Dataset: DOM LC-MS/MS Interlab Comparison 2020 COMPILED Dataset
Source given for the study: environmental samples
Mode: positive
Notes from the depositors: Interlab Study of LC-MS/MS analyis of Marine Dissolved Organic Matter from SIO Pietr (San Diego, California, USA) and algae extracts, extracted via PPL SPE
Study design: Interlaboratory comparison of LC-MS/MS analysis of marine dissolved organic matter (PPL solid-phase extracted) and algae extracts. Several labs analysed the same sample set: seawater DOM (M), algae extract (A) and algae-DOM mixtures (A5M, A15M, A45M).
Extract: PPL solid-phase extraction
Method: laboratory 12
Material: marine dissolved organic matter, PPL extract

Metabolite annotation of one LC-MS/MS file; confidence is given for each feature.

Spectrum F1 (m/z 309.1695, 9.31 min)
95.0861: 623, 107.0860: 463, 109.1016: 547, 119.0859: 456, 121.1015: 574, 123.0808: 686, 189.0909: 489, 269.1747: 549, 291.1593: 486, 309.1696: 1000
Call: The ion is C17H25O5+. Estimated probability 1.00.
Annotated peaks: 95.0861 C7H11+; 107.0860 C8H11+; 109.1016 C8H13+; 119.0859 C9H11+; 189.0909 C12H13O2+; 291.1593 C17H23O4+ (loss of H2O); 309.1696 precursor

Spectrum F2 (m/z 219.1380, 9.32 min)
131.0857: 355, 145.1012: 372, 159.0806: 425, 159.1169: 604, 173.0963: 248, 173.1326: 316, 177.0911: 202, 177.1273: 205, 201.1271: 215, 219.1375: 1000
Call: The ion is C14H19O2+. Estimated probability 1.00.
Annotated peaks: 131.0857 C10H11+ (loss of C4H8O2); 145.1012 C11H13+ (loss of C3H6O2); 159.0806 C11H11O+ (loss of C3H8O); 159.1169 C12H15+ (loss of C2H4O2); 173.0963 C12H13O+ (loss of C2H6O); 173.1326 C13H17+ (loss of CH2O2); 177.0911 C11H13O2+ (loss of C3H6); 177.1273 C12H17O+ (loss of C2H2O); 201.1271 C14H17O+ (loss of H2O); 219.1375 precursor

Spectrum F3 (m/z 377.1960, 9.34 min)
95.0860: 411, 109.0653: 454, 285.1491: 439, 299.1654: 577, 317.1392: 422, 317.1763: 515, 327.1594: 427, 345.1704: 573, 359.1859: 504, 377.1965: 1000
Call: C21H29O6+; most likely C21H28O6 as [M+H]+. No structure assigned. Estimated probability 0.86.
Annotated peaks: 95.0860 C7H11+; 109.0653 C7H9O+; 285.1491 C18H21O3+ (loss of C3H8O3); 299.1654 C19H23O3+ (loss of C2H6O3); 317.1392 C18H21O5+ (loss of C3H8O); 317.1763 C19H25O4+ (loss of C2H4O2); 327.1594 C20H23O4+ (loss of CH6O2); 345.1704 C20H25O5+ (loss of CH4O); 359.1859 C21H27O5+ (loss of H2O); 377.1965 precursor

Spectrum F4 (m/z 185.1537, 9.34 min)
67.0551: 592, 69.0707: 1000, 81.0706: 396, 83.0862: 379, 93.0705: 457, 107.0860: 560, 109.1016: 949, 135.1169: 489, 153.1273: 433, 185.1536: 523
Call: C11H21O2+; most likely C11H20O2 as [M+H]+. No structure assigned. Estimated probability 0.91.
Annotated peaks: 67.0551 C5H7+; 69.0707 C5H9+; 81.0706 C6H9+; 83.0862 C6H11+; 93.0705 C7H9+ (loss of C4H12O2); 107.0860 C8H11+ (loss of C3H10O2); 109.1016 C8H13+ (loss of C3H8O2); 135.1169 C10H15+ (loss of CH6O2); 153.1273 C10H17O+ (loss of CH4O); 185.1536 precursor

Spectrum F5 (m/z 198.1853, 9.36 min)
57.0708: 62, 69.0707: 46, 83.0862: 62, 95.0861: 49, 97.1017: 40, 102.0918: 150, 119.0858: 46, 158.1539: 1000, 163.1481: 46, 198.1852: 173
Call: The ion is C12H24NO+. Estimated probability 1.00.
Annotated peaks: 57.0708 C4H9+; 69.0707 C5H9+; 83.0862 C6H11+; 95.0861 C7H11+; 97.1017 C7H13+; 158.1539 C9H20NO+ (loss of C3H4); 163.1481 C12H19+ (loss of H2O + NH3); 198.1852 precursor

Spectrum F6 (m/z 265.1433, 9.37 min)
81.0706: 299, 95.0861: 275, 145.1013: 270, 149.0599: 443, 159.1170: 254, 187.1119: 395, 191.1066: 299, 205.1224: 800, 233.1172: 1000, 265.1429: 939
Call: The ion is C15H21O4+. Estimated probability 1.00.
Annotated peaks: 81.0706 C6H9+; 95.0861 C7H11+; 145.1013 C11H13+; 149.0599 C9H9O2+; 159.1170 C12H15+; 187.1119 C13H15O+ (loss of C2H6O3); 191.1066 C12H15O2+ (loss of C3H6O2); 205.1224 C13H17O2+ (loss of C2H4O2); 233.1172 C14H17O3+ (loss of CH4O); 265.1429 precursor

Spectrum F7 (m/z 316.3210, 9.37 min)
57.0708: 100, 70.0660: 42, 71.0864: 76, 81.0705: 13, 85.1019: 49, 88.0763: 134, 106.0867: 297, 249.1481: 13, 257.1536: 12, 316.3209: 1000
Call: The ion is C19H42NO2+. Estimated probability 1.00.
Annotated peaks: 57.0708 C4H9+; 71.0864 C5H11+; 81.0705 C6H9+; 85.1019 C6H13+; 316.3209 precursor

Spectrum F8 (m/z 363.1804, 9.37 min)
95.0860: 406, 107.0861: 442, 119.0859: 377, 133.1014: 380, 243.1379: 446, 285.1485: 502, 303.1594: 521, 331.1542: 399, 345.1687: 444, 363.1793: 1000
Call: C20H27O6+; most likely C20H26O6 as [M+H]+. No structure assigned. Estimated probability 0.71.
Annotated peaks: 95.0860 C7H11+; 107.0861 C8H11+; 119.0859 C9H11+; 243.1379 C16H19O2+; 285.1485 C18H21O3+ (loss of C2H6O3); 303.1594 C18H23O4+ (loss of C2H4O2); 331.1542 C19H23O5+ (loss of CH4O); 363.1793 precursor

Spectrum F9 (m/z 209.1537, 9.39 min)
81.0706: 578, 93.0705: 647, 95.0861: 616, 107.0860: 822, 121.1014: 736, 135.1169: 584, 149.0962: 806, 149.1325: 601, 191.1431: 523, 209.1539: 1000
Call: The ion is C13H21O2+. Estimated probability 1.00.
Annotated peaks: 81.0706 C6H9+; 93.0705 C7H9+; 95.0861 C7H11+; 107.0860 C8H11+; 135.1169 C10H15+ (loss of C3H6O2); 149.0962 C10H13O+ (loss of C3H8O); 149.1325 C11H17+ (loss of C2H4O2); 191.1431 C13H19O+ (loss of H2O); 209.1539 precursor

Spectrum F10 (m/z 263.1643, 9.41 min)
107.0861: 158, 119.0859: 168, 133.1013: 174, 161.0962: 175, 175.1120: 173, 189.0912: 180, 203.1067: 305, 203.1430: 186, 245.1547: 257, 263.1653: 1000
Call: The ion is C16H23O3+. Estimated probability 1.00.
Annotated peaks: 107.0861 C8H11+; 119.0859 C9H11+; 161.0962 C11H13O+; 175.1120 C12H15O+ (loss of C4H8O2); 189.0912 C12H13O2+ (loss of C4H10O); 203.1067 C13H15O2+ (loss of C3H8O); 203.1430 C14H19O+ (loss of C2H4O2); 245.1547 C16H21O2+ (loss of H2O); 263.1653 precursor

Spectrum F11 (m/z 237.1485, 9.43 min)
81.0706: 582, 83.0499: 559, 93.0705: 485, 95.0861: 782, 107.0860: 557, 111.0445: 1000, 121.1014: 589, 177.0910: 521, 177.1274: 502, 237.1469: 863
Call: Level 3: related to the [M+H-H2O]+ ion of Walleminone, C=C1CC(O)C(O)C(C)C(=O)CC2C1CC2(C)C, with +O -CH2 (+1.9793 Da). Ion formula C14H21O3+. The formula is firmer than the structure.
Annotated peaks: 81.0706 C6H9+; 83.0499 C5H7O+; 93.0705 C7H9+; 95.0861 C7H11+; 107.0860 C8H11+; 111.0445 C6H7O2+; 177.0910 C11H13O2+ (loss of C3H8O); 177.1274 C12H17O+ (loss of C2H4O2); 237.1469 precursor

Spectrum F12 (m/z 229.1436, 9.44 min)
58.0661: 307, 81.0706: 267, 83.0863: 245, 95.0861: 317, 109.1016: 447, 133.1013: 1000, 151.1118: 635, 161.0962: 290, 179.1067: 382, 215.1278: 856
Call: C12H21O4+; most likely C12H20O4 as [M+H]+. No structure assigned. Estimated probability 0.95.
Annotated peaks: 81.0706 C6H9+; 83.0863 C6H11+; 95.0861 C7H11+; 109.1016 C8H13+; 151.1118 C10H15O+ (loss of C2H6O3); 161.0962 C11H13O+ (loss of CH8O3); 179.1067 C11H15O2+ (loss of CH6O2); 215.1278 C11H19O4+ (loss of CH2)

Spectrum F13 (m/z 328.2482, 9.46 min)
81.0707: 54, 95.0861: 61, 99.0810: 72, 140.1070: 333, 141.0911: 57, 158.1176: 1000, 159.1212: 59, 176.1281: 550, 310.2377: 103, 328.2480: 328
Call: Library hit: CC(C)CC1NC(=O)CCCCCCCC(C)OC(=O)CC1O; C18H33NO4; [M+H]+. Stereochemistry is not determined.
Annotated peaks: 140.1070 C8H14NO+; 158.1176 C8H16NO2+; 176.1281 C8H18NO3+; 310.2377 C18H32NO3+ (loss of H2O); 328.2480 precursor

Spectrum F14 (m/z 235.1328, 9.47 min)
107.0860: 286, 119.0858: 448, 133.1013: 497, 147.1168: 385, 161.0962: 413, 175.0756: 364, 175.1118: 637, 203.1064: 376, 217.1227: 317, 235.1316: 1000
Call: No annotation.

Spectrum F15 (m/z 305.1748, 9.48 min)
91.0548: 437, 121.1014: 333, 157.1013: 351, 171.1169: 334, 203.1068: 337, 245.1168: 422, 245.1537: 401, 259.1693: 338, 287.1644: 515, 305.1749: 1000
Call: The ion is C18H25O4+. Estimated probability 0.99.
Annotated peaks: 91.0548 C7H7+; 157.1013 C12H13+; 171.1169 C13H15+; 203.1068 C13H15O2+; 245.1537 C16H21O2+ (loss of C2H4O2); 259.1693 C17H23O2+ (loss of CH2O2); 287.1644 C18H23O3+ (loss of H2O); 305.1749 precursor

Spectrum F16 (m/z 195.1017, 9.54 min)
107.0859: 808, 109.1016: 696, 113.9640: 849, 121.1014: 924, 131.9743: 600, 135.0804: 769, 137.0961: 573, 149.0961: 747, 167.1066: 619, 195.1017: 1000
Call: The ion is C11H15O3+. Estimated probability 1.00.
Annotated peaks: 107.0859 C8H11+ (loss of C3H4O3); 109.1016 C8H13+ (loss of C3H2O3); 135.0804 C9H11O+ (loss of C2H4O2); 137.0961 C9H13O+ (loss of C2H2O2); 149.0961 C10H13O+ (loss of CH2O2); 167.1066 C10H15O2+ (loss of CO); 195.1017 precursor

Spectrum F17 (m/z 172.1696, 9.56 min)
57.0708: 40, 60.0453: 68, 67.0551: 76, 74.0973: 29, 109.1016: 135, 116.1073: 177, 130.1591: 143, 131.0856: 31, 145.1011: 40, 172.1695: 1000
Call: C10H22NO+; most likely C10H21NO as [M+H]+. No structure assigned. Estimated probability 0.99.
Annotated peaks: 57.0708 C4H9+; 60.0453 C2H6NO+; 67.0551 C5H7+; 74.0973 C4H12N+ (loss of C6H10O); 109.1016 C8H13+ (loss of C2H9NO); 116.1073 C6H14NO+ (loss of C4H8); 130.1591 C8H20N+ (loss of C2H2O); 172.1695 precursor
Candidates for C10H21NO [M+H]+, with the chance of each: 0.10 N,N-Dibutylacetamide, CCCCN(CCCC)C(C)=O; 0.90 other

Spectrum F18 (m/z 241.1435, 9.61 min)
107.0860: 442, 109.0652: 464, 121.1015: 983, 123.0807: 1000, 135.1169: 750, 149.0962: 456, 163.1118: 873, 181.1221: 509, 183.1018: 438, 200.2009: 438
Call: The ion is C13H21O4+. Estimated probability 1.00.
Annotated peaks: 107.0860 C8H11+; 109.0652 C7H9O+; 135.1169 C10H15+; 149.0962 C10H13O+ (loss of C3H8O3); 163.1118 C11H15O+ (loss of C2H6O3); 181.1221 C11H17O2+ (loss of C2H4O2); 183.1018 C10H15O3+ (loss of C3H6O)

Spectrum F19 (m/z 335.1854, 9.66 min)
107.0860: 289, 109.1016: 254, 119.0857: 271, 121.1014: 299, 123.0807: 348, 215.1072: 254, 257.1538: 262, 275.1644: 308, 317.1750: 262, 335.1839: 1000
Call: Unknown.

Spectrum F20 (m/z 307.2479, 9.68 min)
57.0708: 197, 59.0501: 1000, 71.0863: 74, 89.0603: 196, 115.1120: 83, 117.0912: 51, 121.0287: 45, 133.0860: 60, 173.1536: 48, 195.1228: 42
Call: C16H35O5+; most likely C16H34O5 as [M+H]+. No structure assigned. Estimated probability 0.98.
Annotated peaks: 57.0708 C4H9+; 59.0501 C3H7O+; 71.0863 C5H11+; 89.0603 C4H9O2+; 115.1120 C7H15O+; 117.0912 C6H13O2+; 173.1536 C10H21O2+; 195.1228 C8H19O5+
Candidates for C16H34O5 [M+H]+, with the chance of each: 0.18 3-[3-[3-(3-butoxypropoxy)propoxy]propoxy]propan-1-ol, CCCCOCCCOCCCOCCCOCCCO; 0.14 CCCCOCC(C)OCC(C)OCC(C)OCC(C)O; 0.68 other

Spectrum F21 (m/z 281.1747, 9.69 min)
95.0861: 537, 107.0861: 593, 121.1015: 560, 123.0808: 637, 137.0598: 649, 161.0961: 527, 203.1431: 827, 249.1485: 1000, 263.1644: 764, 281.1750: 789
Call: The ion is C16H25O4+. Estimated probability 1.00.
Annotated peaks: 95.0861 C7H11+; 107.0861 C8H11+; 137.0598 C8H9O2+; 161.0961 C11H13O+; 203.1431 C14H19O+ (loss of C2H6O3); 249.1485 C15H21O3+ (loss of CH4O); 263.1644 C16H23O3+ (loss of H2O); 281.1750 precursor

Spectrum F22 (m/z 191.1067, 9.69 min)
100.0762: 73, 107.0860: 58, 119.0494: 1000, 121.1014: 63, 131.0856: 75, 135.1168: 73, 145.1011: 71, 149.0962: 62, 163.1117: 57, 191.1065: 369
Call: The ion is C12H15O2+. Estimated probability 1.00.
Annotated peaks: 107.0860 C8H11+ (loss of C4H4O2); 119.0494 C8H7O+ (loss of C4H8O); 131.0856 C10H11+ (loss of C2H4O2); 135.1168 C10H15+ (loss of C2O2); 145.1011 C11H13+ (loss of CH2O2); 149.0962 C10H13O+ (loss of C2H2O); 163.1117 C11H15O+ (loss of CO); 191.1065 precursor

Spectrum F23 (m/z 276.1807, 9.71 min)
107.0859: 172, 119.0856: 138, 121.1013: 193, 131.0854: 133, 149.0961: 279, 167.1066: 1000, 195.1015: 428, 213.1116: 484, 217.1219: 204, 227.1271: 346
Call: C13H26NO5+; most likely C13H22O5 as [M+NH4]+. No structure assigned. Estimated probability 1.00.
Annotated peaks: 107.0859 C8H11+; 119.0856 C9H11+; 131.0854 C10H11+; 149.0961 C10H13O+; 167.1066 C10H15O2+; 195.1015 C11H15O3+ (loss of C2H11NO2)

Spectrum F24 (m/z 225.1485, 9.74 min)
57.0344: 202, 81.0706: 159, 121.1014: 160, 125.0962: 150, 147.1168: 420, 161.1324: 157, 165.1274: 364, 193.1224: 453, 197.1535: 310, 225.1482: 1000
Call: The ion is C13H21O3+. Estimated probability 1.00.
Annotated peaks: 57.0344 C3H5O+; 81.0706 C6H9+; 125.0962 C8H13O+; 147.1168 C11H15+ (loss of C2H6O3); 161.1324 C12H17+ (loss of CH2O2 + H2O); 165.1274 C11H17O+ (loss of C2H4O2); 193.1224 C12H17O2+ (loss of CH4O); 197.1535 C12H21O2+ (loss of CO); 225.1482 precursor

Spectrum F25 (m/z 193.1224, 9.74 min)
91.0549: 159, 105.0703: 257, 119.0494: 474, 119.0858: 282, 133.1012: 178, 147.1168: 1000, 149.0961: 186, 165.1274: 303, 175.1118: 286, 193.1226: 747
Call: The ion is C12H17O2+. Estimated probability 1.00.
Annotated peaks: 91.0549 C7H7+; 105.0703 C8H9+ (loss of C4H8O2); 119.0494 C8H7O+ (loss of C4H10O); 119.0858 C9H11+ (loss of C3H6O2); 147.1168 C11H15+ (loss of CH2O2); 149.0961 C10H13O+ (loss of C2H4O); 165.1274 C11H17O+ (loss of CO); 175.1118 C12H15O+ (loss of H2O); 193.1226 precursor

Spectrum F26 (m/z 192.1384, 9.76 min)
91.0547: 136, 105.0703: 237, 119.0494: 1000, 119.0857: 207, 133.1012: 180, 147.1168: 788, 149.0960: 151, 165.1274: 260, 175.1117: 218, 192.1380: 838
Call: The ion is C12H18NO+. Estimated probability 1.00.
Annotated peaks: 91.0547 C7H7+; 105.0703 C8H9+ (loss of C4H9NO); 119.0494 C8H7O+ (loss of C4H11N); 119.0857 C9H11+ (loss of C3H7NO); 147.1168 C11H15+ (loss of CH3NO); 149.0960 C10H13O+ (loss of C2H5N); 165.1274 C11H17O+ (loss of HCN); 175.1117 C12H15O+ (loss of NH3); 192.1380 precursor

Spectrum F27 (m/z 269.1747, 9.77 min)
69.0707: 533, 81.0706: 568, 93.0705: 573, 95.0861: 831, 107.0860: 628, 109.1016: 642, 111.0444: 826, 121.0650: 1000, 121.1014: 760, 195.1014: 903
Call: The ion is C15H25O4+. Estimated probability 1.00.
Annotated peaks: 69.0707 C5H9+; 81.0706 C6H9+; 93.0705 C7H9+; 95.0861 C7H11+; 107.0860 C8H11+; 109.1016 C8H13+; 111.0444 C6H7O2+; 121.0650 C8H9O+; 195.1014 C11H15O3+ (loss of C4H10O)

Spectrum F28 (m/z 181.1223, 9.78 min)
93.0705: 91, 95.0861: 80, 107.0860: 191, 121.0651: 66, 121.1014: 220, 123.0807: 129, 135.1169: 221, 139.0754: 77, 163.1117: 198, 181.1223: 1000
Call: Putatively Dihydroactinidiolide (C11H16O2, [M+H]+): CC1(C)CCCC2(C)OC(=O)C=C12.
Annotated peaks: 93.0705 C7H9+ (loss of C4H8O2); 95.0861 C7H11+ (loss of C4H6O2); 107.0860 C8H11+ (loss of C3H6O2); 121.0651 C8H9O+ (loss of C3H8O); 135.1169 C10H15+ (loss of CH2O2); 139.0754 C8H11O2+ (loss of C3H6); 163.1117 C11H15O+ (loss of H2O); 181.1223 precursor

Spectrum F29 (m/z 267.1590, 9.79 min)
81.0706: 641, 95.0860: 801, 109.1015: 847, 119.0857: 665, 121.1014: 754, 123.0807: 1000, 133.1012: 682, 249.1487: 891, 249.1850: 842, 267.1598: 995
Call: The ion is C15H23O4+. Estimated probability 0.99.
Annotated peaks: 81.0706 C6H9+; 95.0860 C7H11+; 109.1015 C8H13+; 119.0857 C9H11+; 249.1487 C15H21O3+ (loss of H2O); 267.1598 precursor

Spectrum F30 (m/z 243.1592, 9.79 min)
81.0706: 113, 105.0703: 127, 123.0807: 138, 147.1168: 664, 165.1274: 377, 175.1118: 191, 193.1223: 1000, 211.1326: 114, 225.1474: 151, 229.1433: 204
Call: The ion is C13H23O4+. Estimated probability 1.00.
Annotated peaks: 81.0706 C6H9+; 105.0703 C8H9+; 147.1168 C11H15+ (loss of C2H8O4); 165.1274 C11H17O+ (loss of C2H6O3); 175.1118 C12H15O+ (loss of CH8O3); 193.1223 C12H17O2+ (loss of CH6O2); 229.1433 C12H21O4+ (loss of CH2)
